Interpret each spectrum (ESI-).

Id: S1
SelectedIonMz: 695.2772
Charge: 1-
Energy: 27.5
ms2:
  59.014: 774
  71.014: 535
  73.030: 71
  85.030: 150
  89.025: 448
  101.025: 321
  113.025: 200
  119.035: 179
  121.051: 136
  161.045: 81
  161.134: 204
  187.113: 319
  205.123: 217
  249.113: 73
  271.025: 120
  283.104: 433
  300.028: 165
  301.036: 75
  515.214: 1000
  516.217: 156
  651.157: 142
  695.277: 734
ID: Ion formula probably C30H47O18-. (p = 0.78).

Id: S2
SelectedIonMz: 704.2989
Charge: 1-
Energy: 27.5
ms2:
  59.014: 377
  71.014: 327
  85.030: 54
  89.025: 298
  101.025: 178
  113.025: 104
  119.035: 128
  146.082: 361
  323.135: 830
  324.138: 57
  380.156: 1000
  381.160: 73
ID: Precursor ion composition C28H50NO19-; no structure assigned.

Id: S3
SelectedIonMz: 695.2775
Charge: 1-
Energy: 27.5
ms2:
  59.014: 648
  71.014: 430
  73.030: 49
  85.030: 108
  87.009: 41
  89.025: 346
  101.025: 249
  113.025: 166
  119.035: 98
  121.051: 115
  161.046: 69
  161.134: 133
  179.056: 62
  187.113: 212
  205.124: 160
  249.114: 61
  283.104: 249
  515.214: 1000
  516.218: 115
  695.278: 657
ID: Ion C30H47O18-, likely [M-H]- of C30H48O18; structure open. (p = 0.78).

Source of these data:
Organism listed for the study: Amorpha fruticosa
Acquired on: Q Exactive
Data set: Reference metabolome of Amorpha fruticosa, several tissues, redundant spectra removed
